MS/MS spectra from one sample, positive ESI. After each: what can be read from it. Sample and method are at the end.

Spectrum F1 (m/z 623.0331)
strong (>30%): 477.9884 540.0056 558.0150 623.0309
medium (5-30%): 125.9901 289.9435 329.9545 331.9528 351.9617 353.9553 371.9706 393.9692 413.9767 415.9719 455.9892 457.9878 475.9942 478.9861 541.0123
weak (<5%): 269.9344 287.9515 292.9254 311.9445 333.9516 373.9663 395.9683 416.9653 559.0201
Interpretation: No confident match or formula. Retention time: 318 s.

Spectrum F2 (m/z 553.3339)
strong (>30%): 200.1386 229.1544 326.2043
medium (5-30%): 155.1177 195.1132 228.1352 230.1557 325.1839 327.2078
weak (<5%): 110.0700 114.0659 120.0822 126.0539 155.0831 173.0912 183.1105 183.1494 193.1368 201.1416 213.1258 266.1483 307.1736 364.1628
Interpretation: Likely formula C26H44N6O7 ([M+H]+, ion C26H45N6O7+). Likely class: Polypeptides. Confidence 0.98. Retention time: 196 s.
Candidates for C26H44N6O7 [M+H]+, with the chance of each: CCC(C)C(NC(=O)C(N)CC(N)=O)C(=O)N1CCCC1C(=O)N1CCCC1C(=O)NC(CC(C)C)C(=O)O (0.30); CCC(C)C(NC(=O)C1CCCN1C(=O)C1CCCN1C(=O)C(NC(=O)C(N)CC(N)=O)C(C)CC)C(=O)O (in silico) (0.08); none of these (0.62)
Annotated peaks: 110.0700 C5H8N3+; 155.1177 C8H15N2O+; 195.1132 C10H15N2O2+; 200.1386 C9H18N3O2+; 229.1544 C11H21N2O3+; 266.1483 C13H20N3O3+

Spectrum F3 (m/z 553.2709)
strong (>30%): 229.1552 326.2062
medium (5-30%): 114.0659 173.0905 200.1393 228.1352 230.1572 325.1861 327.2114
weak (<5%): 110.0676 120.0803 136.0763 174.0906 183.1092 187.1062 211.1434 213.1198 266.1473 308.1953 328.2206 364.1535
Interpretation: Unknown. Retention time: 195 s.

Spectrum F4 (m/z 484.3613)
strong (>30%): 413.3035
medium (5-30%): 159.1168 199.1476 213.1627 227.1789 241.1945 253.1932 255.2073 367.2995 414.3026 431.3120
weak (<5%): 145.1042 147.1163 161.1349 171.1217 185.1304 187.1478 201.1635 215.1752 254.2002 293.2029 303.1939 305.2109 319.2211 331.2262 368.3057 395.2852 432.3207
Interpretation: Likely formula C27H46O6 ([M+NH4]+, ion C27H50NO6+). Likely class: Steroids and steroid derivatives. Confidence 0.98. Retention time: 314 s.
Candidates for C27H46O6 [M+NH4]+, with the chance of each: CC(CCCC(C)(O)C(=O)O)C1CCC2C3C(O)CC4CC(O)CCC4(C)C3CC(O)C12C (0.18); CC(CCCC(CO)C(=O)O)C1CCC2C3C(O)CC4CC(O)CCC4(C)C3CC(O)C12C (0.09); CC(CCC(O)C(C)C(=O)O)C1CCC2C3C(O)CC4CC(O)CCC4(C)C3CC(O)C12C (0.07); none of these (0.66)
Annotated peaks: 147.1163 C11H15+; 159.1168 C12H15+; 185.1304 C14H17+; 187.1478 C14H19+; 199.1476 C15H19+; 201.1635 C15H21+; 213.1627 C16H21+; 227.1789 C17H23+; 241.1945 C18H25+; 253.1932 C19H25+; 367.2995 C26H39O+ (CH11NO5 lost); 413.3035 C27H41O3+ (H9NO3 lost); 431.3120 C27H43O4+ (2 H2O + NH3 lost)

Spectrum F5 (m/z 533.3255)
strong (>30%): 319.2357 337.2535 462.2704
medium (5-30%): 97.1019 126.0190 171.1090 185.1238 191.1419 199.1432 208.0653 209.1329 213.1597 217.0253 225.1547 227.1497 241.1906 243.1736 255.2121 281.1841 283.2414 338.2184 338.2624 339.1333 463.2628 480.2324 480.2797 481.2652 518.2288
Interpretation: [M+NH4]+ of C26H45NO7S. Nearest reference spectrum Taurocholic acid, CC(CCC(O)=NCCS(=O)(=O)O)C1CCC2C3C(O)CC4CC(O)CCC4(C)C3CC(O)C12C; the fit is partial, so an isomer is as likely. Retention time: 269 s.
Annotated peaks: 126.0190 C5H4NO3+; 199.1432 C10H19N2O2+; 209.1329 C16H17+; 213.1597 C11H21N2O2+; 241.1906 C13H25N2O2+; 243.1736 C17H23O+; 480.2797 C26H42NO5S+ (2 H2O + NH3 lost)

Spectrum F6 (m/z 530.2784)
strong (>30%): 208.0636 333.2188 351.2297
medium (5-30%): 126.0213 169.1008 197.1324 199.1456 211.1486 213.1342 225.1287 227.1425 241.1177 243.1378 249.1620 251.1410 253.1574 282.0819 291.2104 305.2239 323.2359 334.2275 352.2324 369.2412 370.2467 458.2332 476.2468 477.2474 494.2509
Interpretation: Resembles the [M+H]+ spectrum of a known compound (CC(CCC(=O)NCCS(=O)(=O)O)C1CCC2C3C(O)CC4CC(=O)CCC4(C)C3CC(O)C12C, m/z 514.2833); the precursor differs by +O. Formula C26H43NO8S, [M+H]+. The link is tentative. Retention time: 233 s.
Annotated peaks: 126.0213 C2H8NO3S+; 169.1008 C13H13+; 197.1324 C15H17+; 199.1456 C15H19+; 208.0636 C7H14NO4S+; 211.1486 C16H19+; 225.1287 C13H21OS+; 227.1425 C16H19O+; 243.1378 C16H19O2+; 249.1620 C19H21+; 251.1410 C18H19O+; 253.1574 C18H21O+; 333.2188 C24H29O+ (C2H15NO7S lost); 351.2297 C24H31O2+ (C2H13NO6S lost); 476.2468 C26H38NO5S+ (3 H2O lost)

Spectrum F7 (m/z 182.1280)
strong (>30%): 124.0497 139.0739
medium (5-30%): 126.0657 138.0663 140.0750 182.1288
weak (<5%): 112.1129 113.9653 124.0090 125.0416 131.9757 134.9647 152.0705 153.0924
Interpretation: Likely formula C9H15N3O ([M+H]+, ion C9H16N3O+). Confidence 0.97. Retention time: 158 s.
Annotated peaks: 112.1129 C7H14N+ (C2H2N2O lost); 124.0497 C5H6N3O+ (C4H10 lost); 126.0657 C5H8N3O+ (C4H8 lost); 138.0663 C6H8N3O+ (C3H8 lost); 182.1288 C9H16N3O+ precursor

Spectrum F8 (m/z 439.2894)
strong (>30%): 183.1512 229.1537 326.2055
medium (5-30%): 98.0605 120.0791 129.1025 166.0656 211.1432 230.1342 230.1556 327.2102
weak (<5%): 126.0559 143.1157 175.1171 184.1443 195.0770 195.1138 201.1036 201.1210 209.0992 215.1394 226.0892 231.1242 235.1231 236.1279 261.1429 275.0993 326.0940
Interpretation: Likely formula C22H38N4O5 ([M+H]+, ion C22H39N4O5+). Likely class: Polypeptides. Confidence 0.94. Retention time: 193 s.
Candidates for C22H38N4O5 [M+H]+, with the chance of each: CC(C)CC(N)C(=O)N1CCCC1C(=O)N1CCCC1C(=O)NC(CC(C)C)C(=O)O (0.13); CCC(C)C(N)C(=O)N1CCCC1C(=O)N1CCCC1C(=O)NC(CC(C)C)C(=O)O (in silico) (0.06); CCC(C)C(N)C(=O)N1CCCC1C(=O)N1CCCC1C(=O)NC(C(=O)O)C(C)CC (in silico) (0.05); CCC(C)C(NC(=O)C1CCCN1C(=O)C1CCCN1C(=O)C(N)CC(C)C)C(=O)O (in silico) (0.04); none of these (0.72)
Annotated peaks: 98.0605 C5H8NO+; 120.0791 C8H10N+; 129.1025 C6H13N2O+; 166.0656 C12H8N+; 184.1443 C9H18N3O+; 195.0770 C9H11N2O3+; 211.1432 C11H19N2O2+; 215.1394 C10H19N2O3+; 229.1537 C11H21N2O3+; 326.2055 C16H28N3O4+ (C6H11NO lost)

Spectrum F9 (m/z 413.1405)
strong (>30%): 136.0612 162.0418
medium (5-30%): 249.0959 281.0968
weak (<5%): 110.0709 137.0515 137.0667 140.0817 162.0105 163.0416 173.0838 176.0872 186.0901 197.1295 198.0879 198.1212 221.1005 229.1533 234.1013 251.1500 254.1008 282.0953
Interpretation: Tentative: N6-Threonylcarbamoyladenosine (C15H20N6O8, [M+H]+), CC(O)C(NC(=O)Nc1ncnc2c1ncn2C1OC(CO)C(O)C1O)C(=O)O, or a close isomer. Class: Nucleosides, nucleotides, and analogues / Purine nucleosides. Retention time: 142 s.

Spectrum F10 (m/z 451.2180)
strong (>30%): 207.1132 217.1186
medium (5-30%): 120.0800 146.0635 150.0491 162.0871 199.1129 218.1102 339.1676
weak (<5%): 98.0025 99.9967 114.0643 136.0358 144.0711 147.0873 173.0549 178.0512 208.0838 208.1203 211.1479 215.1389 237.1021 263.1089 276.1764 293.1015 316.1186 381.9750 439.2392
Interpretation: Likely formula C21H30N4O7 ([M+H]+, ion C21H31N4O7+). Likely class: Polypeptides. Confidence 0.94. Retention time: 144 s.
Candidates for C21H30N4O7 [M+H]+, with the chance of each: CC(O)C(NC(=O)C1CCCN1C(=O)C(Cc1ccccc1)NC(=O)C(N)CO)C(=O)O (in silico) (0.21); none of these (0.79)
Annotated peaks: 120.0800 C8H10N+; 150.0491 C3H8N3O4+; 162.0871 C5H12N3O3+; 207.1132 C11H15N2O2+; 211.1479 C16H19+; 217.1186 C9H17N2O4+; 293.1015 C15H17O6+ (C6H14N4O lost)

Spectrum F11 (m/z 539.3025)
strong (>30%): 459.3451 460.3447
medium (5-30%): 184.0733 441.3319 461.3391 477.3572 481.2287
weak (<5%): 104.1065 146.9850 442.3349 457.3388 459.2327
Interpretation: Likely formula C27H48O7S ([M+Na]+, ion C27H48NaO7S+). Likely class: Steroids and steroid derivatives. Confidence 0.94. Retention time: 330 s.
Annotated peaks: 441.3319 C27H46NaO3+ (H2O4S lost); 459.3451 C27H48NaO4+ (SO3 lost)

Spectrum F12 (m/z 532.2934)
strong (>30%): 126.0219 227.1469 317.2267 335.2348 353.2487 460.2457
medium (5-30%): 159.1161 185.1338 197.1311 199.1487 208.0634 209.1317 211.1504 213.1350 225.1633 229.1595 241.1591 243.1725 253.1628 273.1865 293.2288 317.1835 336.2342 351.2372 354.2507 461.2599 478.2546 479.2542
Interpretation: Likely formula C26H45NO8S ([M+H]+, ion C26H46NO8S+). Likely class: Steroids and steroid derivatives. Confidence 0.94. Retention time: 230 s.
Candidates for C26H45NO8S [M+H]+, with the chance of each: CC(CCC(=O)NCCS(=O)(=O)O)C1CCC2(O)C3C(O)CC4CC(O)CC(O)C4(C)C3CCC12C (0.04); CC(CCC(=O)NCCS(=O)(=O)O)C1CCC2C3C(O)C(O)C4CC(O)CCC4(C)C3CC(O)C12C (in silico) (0.03); CC(CCC(=O)NCCS(=O)(=O)O)C1CCC2C3C(O)CC4CC(O)CC(O)C4(C)C3CC(O)C12C (in silico) (0.03); none of these (0.90)
Annotated peaks: 126.0219 C2H8NO3S+; 159.1161 C12H15+; 185.1338 C11H21S+; 197.1311 C15H17+; 199.1487 C15H19+; 208.0634 C7H14NO4S+; 209.1317 C16H17+; 211.1504 C13H23S+; 225.1633 C17H21+; 227.1469 C13H23OS+; 243.1725 C17H23O+; 273.1865 C15H29O2S+; 335.2348 C24H31O+ (C2H15NO7S lost); 351.2372 C17H35O7+ (C9H11NOS lost)

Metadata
Source given for the study: animalia
MS platform: maXis
Preparation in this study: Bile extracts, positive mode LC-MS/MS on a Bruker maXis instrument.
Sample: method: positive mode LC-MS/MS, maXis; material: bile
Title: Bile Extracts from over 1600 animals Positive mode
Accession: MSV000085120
